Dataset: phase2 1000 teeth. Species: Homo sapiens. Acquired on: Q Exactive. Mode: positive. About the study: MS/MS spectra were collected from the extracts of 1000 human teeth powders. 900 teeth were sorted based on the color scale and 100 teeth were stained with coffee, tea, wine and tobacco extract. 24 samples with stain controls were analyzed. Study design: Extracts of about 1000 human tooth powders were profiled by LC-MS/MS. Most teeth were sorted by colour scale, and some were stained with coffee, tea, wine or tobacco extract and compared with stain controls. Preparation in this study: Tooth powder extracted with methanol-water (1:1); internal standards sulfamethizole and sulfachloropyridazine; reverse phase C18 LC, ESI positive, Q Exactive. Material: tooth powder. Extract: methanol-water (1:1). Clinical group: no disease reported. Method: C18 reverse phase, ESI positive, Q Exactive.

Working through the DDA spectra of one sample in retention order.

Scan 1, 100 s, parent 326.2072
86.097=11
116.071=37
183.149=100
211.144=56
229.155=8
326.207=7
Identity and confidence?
Likely formula C16H27N3O4 ([M+H]+, ion C16H28N3O4+). Estimated probability 1.00.
Annotated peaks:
86.097 C5H12N+
116.071 C5H10NO2+
183.149 C10H19N2O+
211.144 C11H19N2O2+
229.155 C11H21N2O3+ (loss of C5H7NO)
326.207 precursor
Chance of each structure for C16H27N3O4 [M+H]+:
47% Pro-Ile-Pro, CCC(C)C(NC(=O)C1CCCN1)C(=O)N1CCCC1C(=O)O
14% Pro-Leu-Pro, CC(C)CC(NC(=O)C1CCCN1)C(=O)N1CCCC1C(=O)O
39% none of these

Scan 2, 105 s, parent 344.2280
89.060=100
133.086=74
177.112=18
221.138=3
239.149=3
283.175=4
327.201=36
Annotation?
Best structure, with high confidence: heptaethylene glycol, OCCOCCOCCOCCOCCOCCOCCO (C14H30O8, [M+NH4]+). Likely class: Organooxygen compounds. Estimated probability 0.96.
Annotated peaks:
89.060 C4H9O2+
133.086 C6H13O3+
177.112 C8H17O4+
327.201 C14H31O8+ (loss of NH3)
Chance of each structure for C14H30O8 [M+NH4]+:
96% heptaethylene glycol, OCCOCCOCCOCCOCCOCCOCCO
4% none of these

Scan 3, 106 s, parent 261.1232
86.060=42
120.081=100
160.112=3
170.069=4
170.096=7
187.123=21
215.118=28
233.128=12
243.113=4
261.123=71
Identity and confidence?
Formula C14H16N2O3, ion [M+H]+. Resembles cyclo(-L-Phe-D-6-Hyp) (O=C1C(Cc2ccccc2)NC(=O)C2(O)CCCN12) but not peak for peak; possibly an isomer. (Carboxylic acids and derivatives).
Annotated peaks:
86.060 C4H8NO+
120.081 C8H10N+
160.112 C11H14N+
170.096 C12H12N+ (loss of C2H5NO3)
187.123 C12H15N2+ (loss of C2H2O3)
215.118 C13H15N2O+ (loss of CH2O2)
261.123 precursor

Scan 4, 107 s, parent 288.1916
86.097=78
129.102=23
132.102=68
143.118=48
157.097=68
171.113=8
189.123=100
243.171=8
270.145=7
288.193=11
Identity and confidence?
Likely formula C13H25N3O4 ([M+H]+, ion C13H26N3O4+). Likely class: Polypeptides. Estimated probability 1.00.
Annotated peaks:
86.097 C5H12N+
129.102 C6H13N2O+
132.102 C6H14NO2+
143.118 C7H15N2O+
157.097 C7H13N2O2+
171.113 C8H15N2O2+
189.123 C8H17N2O3+ (loss of C5H9NO)
243.171 C12H23N2O3+ (loss of CH3NO)
288.193 precursor
Chance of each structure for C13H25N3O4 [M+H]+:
23% Val-Gly-Leu, CC(C)CC(NC(=O)CNC(=O)C(N)C(C)C)C(=O)O
16% Val-Gly-Ile, CCC(C)C(NC(=O)CNC(=O)C(N)C(C)C)C(=O)O
61% none of these

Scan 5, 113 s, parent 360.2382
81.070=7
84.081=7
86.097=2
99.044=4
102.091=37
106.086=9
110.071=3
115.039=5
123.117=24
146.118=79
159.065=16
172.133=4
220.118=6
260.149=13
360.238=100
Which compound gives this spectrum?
Likely formula C18H33NO6 ([M+H]+, ion C18H34NO6+). Estimated probability 0.99.
Annotated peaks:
81.070 C6H9+
84.081 C5H10N+
99.044 C5H7O2+
102.091 C5H12NO+
106.086 C4H12NO2+
115.039 C5H7O3+
123.117 C9H15+
146.118 C7H16NO2+
159.065 C7H11O4+
172.133 C9H18NO2+
220.118 C9H18NO5+
260.149 C12H22NO5+
360.238 precursor
Chance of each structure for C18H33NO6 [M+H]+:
4% COC(=O)CCC(=O)OC1CC(C)(C)N(OCC(C)(C)O)C(C)(C)C1
3% CC(C)(O)CON1C(C)(C)CC(OC(=O)CCCC(=O)O)CC1(C)C
3% CC1(C)CC(O)CC(C)(C)N1CCOCCOC(=O)CCCC(=O)O (in silico)
90% none of these

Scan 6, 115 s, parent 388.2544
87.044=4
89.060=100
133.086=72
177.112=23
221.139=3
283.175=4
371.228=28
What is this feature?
Best structure, with high confidence: Octaethylene glycol, OCCOCCOCCOCCOCCOCCOCCOCCO (C16H34O9, [M+NH4]+). Likely class: Organooxygen compounds. Estimated probability 0.91.
Annotated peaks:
89.060 C4H9O2+
133.086 C6H13O3+
177.112 C8H17O4+
371.228 C16H35O9+ (loss of NH3)
Chance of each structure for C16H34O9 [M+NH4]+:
91% Octaethylene glycol, OCCOCCOCCOCCOCCOCCOCCOCCO
9% none of these

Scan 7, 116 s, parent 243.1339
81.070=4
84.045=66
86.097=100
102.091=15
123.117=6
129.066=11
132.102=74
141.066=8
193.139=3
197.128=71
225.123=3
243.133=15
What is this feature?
Likely formula C11H18N2O4 ([M+H]+, ion C11H19N2O4+). Likely class: Carboxylic acids and derivatives. Estimated probability 0.82.
Annotated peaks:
84.045 C4H6NO+
86.097 C5H12N+
102.091 C5H12NO+
123.117 C9H15+
129.066 C5H9N2O2+
132.102 C6H14NO2+
141.066 C6H9N2O2+
197.128 C10H17N2O2+ (loss of CH2O2)
243.133 precursor
Chance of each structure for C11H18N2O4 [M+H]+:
7% 3-(5-butan-2-yl-3,6-dioxopiperazin-2-yl)propanoic acid, CCC(C)C1NC(=O)C(CCC(=O)O)NC1=O
6% PyroglutamylIsoleucine, CCC(C)C(NC(=O)C1CCC(=O)N1)C(=O)O
5% Pyroglutamylleucine, CC(C)CC(NC(=O)C1CCC(=O)N1)C(=O)O
82% none of these

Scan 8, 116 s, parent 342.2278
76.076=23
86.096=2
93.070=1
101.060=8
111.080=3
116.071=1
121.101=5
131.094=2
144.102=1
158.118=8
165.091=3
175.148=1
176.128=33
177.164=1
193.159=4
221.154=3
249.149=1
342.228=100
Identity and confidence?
The ion is C18H32NO5+. This ion alone may not settle the call. Estimated probability 0.94.
Annotated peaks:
76.076 C3H10NO+
86.096 C5H12N+
93.070 C7H9+
101.060 C5H9O2+
111.080 C7H11O+
121.101 C9H13+
158.118 C8H16NO2+
165.091 C10H13O2+
176.128 C8H18NO3+
193.159 C13H21O+
221.154 C14H21O2+
342.228 precursor

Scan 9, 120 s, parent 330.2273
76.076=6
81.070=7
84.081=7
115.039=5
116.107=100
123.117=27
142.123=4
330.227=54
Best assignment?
Likely formula C17H31NO5 ([M+H]+, ion C17H32NO5+). Likely class: Fatty Acyls. Estimated probability 0.97.
Annotated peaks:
76.076 C3H10NO+
81.070 C6H9+
84.081 C5H10N+
115.039 C5H7O3+
116.107 C6H14NO+
123.117 C9H15+
142.123 C8H16NO+
330.227 precursor
Chance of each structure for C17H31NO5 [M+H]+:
9% COCCN1C(C)(C)CC(OC(=O)CCCC(=O)O)CC1(C)C (in silico)
6% COCCN1C(C)(C)CC(OC(=O)CCC(=O)OC)CC1(C)C (in silico)
85% none of these

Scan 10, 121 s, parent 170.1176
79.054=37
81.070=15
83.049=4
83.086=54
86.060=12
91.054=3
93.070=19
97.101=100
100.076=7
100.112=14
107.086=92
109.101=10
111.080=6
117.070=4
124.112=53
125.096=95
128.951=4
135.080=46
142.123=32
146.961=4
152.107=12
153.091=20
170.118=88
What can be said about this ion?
The ion is C9H16NO2+. Estimated probability 1.00.
Annotated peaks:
79.054 C6H7+ (loss of C3H9NO2)
81.070 C6H9+ (loss of C3H7NO2)
83.086 C6H11+ (loss of C3H5NO2)
86.060 C4H8NO+ (loss of C5H8O)
93.070 C7H9+ (loss of C2H7NO2)
97.101 C7H13+ (loss of C2H3NO2)
100.076 C5H10NO+ (loss of C4H6O)
100.112 C6H14N+ (loss of C3H2O2)
107.086 C8H11+ (loss of CH5NO2)
109.101 C8H13+ (loss of CH3NO2)
111.080 C7H11O+ (loss of C2H5NO)
117.070 C9H9+ (loss of 2 H2O + NH3)
124.112 C8H14N+ (loss of CH2O2)
125.096 C8H13O+ (loss of CH3NO)
135.080 C9H11O+ (loss of H2O + NH3)
142.123 C8H16NO+ (loss of CO)
152.107 C9H14NO+ (loss of H2O)
153.091 C9H13O2+ (loss of NH3)
170.118 precursor
Chance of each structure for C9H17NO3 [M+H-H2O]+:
10% 9-amino-9-oxononanoic acid, NC(=O)CCCCCCCC(=O)O
90% none of these

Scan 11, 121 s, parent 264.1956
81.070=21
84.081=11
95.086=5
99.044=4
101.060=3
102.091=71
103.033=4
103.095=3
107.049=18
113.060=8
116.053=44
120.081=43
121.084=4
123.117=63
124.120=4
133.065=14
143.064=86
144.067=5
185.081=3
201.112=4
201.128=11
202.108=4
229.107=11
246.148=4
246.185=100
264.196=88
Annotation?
The ion is C16H26NO2+. Estimated probability 0.95.
Annotated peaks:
81.070 C6H9+
84.081 C5H10N+
95.086 C7H11+
102.091 C5H12NO+
107.049 C7H7O+
113.060 C6H9O2+
120.081 C8H10N+
123.117 C9H15+
133.065 C9H9O+
201.128 C14H17O+ (loss of C2H9NO)
246.185 C16H24NO+ (loss of H2O)
264.196 precursor
Chance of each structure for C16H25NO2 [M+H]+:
14% Fawcettimine, CC1CC2CC(=O)C3CCCN4CCCC23C4(O)C1
10% Lycodoline, CC1CC2CC(=O)C3CCCN4CCCC2(O)C34C1
6% 6alpha-Hydroxylycopodine, CC1CC2C(O)C(=O)C3CCCN4CCCC2C34C1
70% none of these

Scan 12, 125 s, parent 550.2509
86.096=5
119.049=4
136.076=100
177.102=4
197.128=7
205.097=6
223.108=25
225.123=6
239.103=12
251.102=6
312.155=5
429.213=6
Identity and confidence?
Likely formula C25H35N5O9 ([M+H]+, ion C25H36N5O9+). Likely class: Polypeptides. Estimated probability 0.99.
Annotated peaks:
86.096 C5H12N+
136.076 C8H10NO+
197.128 C10H17N2O2+
205.097 C11H13N2O2+
223.108 C11H15N2O3+
225.123 C11H17N2O3+
239.103 C11H15N2O4+
251.102 C12H15N2O4+
312.155 C14H22N3O5+
Chance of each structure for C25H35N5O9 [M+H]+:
12% CC(C)CC(NC(=O)C1CCC(=O)N1)C(=O)NC(CO)C(=O)NC(Cc1ccc(O)cc1)C(=O)NCC(=O)O (in silico)
4% CCC(C)C(NC(=O)C1CCC(=O)N1)C(=O)NC(CO)C(=O)NC(Cc1ccc(O)cc1)C(=O)NCC(=O)O (in silico)
84% none of these

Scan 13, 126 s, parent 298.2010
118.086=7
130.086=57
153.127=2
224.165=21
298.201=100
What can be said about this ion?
The ion is C16H28NO4+. Estimated probability 0.99.
Annotated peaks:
118.086 C5H12NO2+
130.086 C6H12NO2+
224.165 C13H22NO2+ (loss of C3H6O2)
298.201 precursor

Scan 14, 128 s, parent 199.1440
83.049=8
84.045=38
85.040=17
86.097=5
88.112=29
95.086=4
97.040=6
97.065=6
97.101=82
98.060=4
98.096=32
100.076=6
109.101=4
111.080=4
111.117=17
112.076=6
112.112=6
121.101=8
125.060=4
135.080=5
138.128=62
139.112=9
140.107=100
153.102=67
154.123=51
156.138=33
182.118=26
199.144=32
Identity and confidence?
The ion is C10H19N2O2+. Estimated probability 0.98.
Annotated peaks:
83.049 C5H7O+
84.045 C4H6NO+
85.040 C3H5N2O+
86.097 C5H12N+
88.112 C5H14N+
95.086 C7H11+
97.040 C4H5N2O+
97.065 C6H9O+
97.101 C7H13+
98.096 C6H12N+
100.076 C5H10NO+ (loss of C5H9NO)
111.117 C8H15+ (loss of C2H4N2O2)
112.076 C6H10NO+ (loss of C4H9NO)
112.112 C7H14N+ (loss of C3H5NO2)
121.101 C9H13+ (loss of CH6N2O2)
135.080 C9H11O+ (loss of CH8N2O)
138.128 C9H16N+ (loss of CH3NO2)
139.112 C9H15O+ (loss of CH4N2O)
140.107 C8H14NO+ (loss of C2H5NO)
153.102 C8H13N2O+ (loss of C2H6O)
154.123 C9H16NO+ (loss of CH3NO)
156.138 C9H18NO+ (loss of HNCO)
182.118 C10H16NO2+ (loss of NH3)
199.144 precursor

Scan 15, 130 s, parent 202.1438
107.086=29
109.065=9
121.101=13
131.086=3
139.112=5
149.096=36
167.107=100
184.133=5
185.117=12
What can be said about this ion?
Likely formula C10H16O3 ([M+NH4]+, ion C10H20NO3+). Likely class: Lactones. Estimated probability 0.99.
Annotated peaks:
107.086 C8H11+ (loss of C2H9NO3)
109.065 C7H9O+ (loss of C3H11NO2)
121.101 C9H13+ (loss of CH7NO3)
139.112 C9H15O+ (loss of CH5NO2)
149.096 C10H13O+ (loss of 2 H2O + NH3)
167.107 C10H15O2+ (loss of H2O + NH3)
184.133 C10H18NO2+ (loss of H2O)
185.117 C10H17O3+ (loss of NH3)
Chance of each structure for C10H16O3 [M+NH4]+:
17% CC(=O)CCCCC1CCC(=O)O1 (in silico)
3% CC(=O)CCC1CC(=O)OC1(C)C
3% 6,6-dimethyl-5-(2-oxopropyl)oxan-2-one, CC(=O)CC1CCC(=O)OC1(C)C
77% none of these

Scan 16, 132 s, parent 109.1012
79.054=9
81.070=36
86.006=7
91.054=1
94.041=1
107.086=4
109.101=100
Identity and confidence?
The ion is C8H13+. Estimated probability 1.00.
Annotated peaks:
79.054 C6H7+ (loss of C2H6)
81.070 C6H9+ (loss of C2H4)
109.101 precursor
Chance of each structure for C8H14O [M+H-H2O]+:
6% bicyclo[4.2.0]octan-1-ol, OC12CCCCC1CC2
3% 1-prop-1-enylcyclopentan-1-ol, CC=CC1(O)CCCC1
91% none of these

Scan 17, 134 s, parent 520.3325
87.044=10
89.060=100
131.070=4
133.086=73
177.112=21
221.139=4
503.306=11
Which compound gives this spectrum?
Putatively undecaethylene glycol (C22H46O12, [M+NH4]+): OCCOCCOCCOCCOCCOCCOCCOCCOCCOCCOCCO.
Annotated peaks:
87.044 C4H7O2+
89.060 C4H9O2+
131.070 C6H11O3+
133.086 C6H13O3+
177.112 C8H17O4+
221.139 C10H21O5+
503.306 C22H47O12+ (loss of NH3)

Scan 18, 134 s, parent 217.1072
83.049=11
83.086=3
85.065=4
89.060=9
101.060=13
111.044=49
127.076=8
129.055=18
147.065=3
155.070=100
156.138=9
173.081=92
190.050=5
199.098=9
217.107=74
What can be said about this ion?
The ion is C10H17O5+. Estimated probability 0.99.
Annotated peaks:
83.049 C5H7O+
89.060 C4H9O2+
101.060 C5H9O2+
111.044 C6H7O2+
127.076 C7H11O2+ (loss of C3H6O3)
129.055 C6H9O3+ (loss of C4H8O2)
155.070 C8H11O3+ (loss of C2H6O2)
173.081 C8H13O4+ (loss of C2H4O)
217.107 precursor

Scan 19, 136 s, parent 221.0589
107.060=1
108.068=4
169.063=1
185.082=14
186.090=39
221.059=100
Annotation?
Likely formula C10H9ClN4 ([M+H]+, ion C10H10ClN4+). Estimated probability 0.98.
Annotated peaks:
185.082 C10H9N4+ (loss of HCl)
186.090 C10H10N4+•
221.059 precursor
Chance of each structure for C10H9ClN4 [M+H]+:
23% 4-N-(6-chloropyridazin-3-yl)benzene-1,4-diamine, Nc1ccc(Nc2ccc(Cl)nn2)cc1
4% 4-N-(5-chloropyrimidin-2-yl)benzene-1,4-diamine, Nc1ccc(Nc2ncc(Cl)cn2)cc1
3% Nc1ccc(Nc2nccc(Cl)n2)cc1 (in silico)
70% none of these

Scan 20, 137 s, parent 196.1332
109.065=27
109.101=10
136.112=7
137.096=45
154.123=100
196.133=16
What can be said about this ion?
The ion is C11H18NO2+. Estimated probability 1.00.
Annotated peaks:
109.065 C7H9O+ (loss of C4H9NO)
109.101 C8H13+ (loss of C3H5NO2)
136.112 C9H14N+ (loss of C2H4O2)
137.096 C9H13O+ (loss of C2H5NO)
154.123 C9H16NO+ (loss of C2H2O)
196.133 precursor

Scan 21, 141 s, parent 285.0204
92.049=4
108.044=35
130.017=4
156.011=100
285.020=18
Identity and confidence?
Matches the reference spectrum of Sulfachloropyridazine. Formula C10H9ClN4O2S, ion [M+H]+, structure Nc1ccc(S(=O)(=O)Nc2ccc(Cl)nn2)cc1.
Annotated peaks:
92.049 C6H6N+
108.044 C6H6NO+
130.017 C4H5ClN3+
156.011 C6H6NO2S+
285.020 precursor

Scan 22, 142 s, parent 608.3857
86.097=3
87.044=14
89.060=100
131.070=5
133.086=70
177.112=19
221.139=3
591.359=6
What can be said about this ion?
C26H54O14, [M+NH4]+: HO-PEG13-OH or an isomer (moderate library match). OCCOCCOCCOCCOCCOCCOCCOCCOCCOCCOCCOCCOCCO.
Annotated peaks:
87.044 C4H7O2+
89.060 C4H9O2+
133.086 C6H13O3+
177.112 C8H17O4+
221.139 C10H21O5+
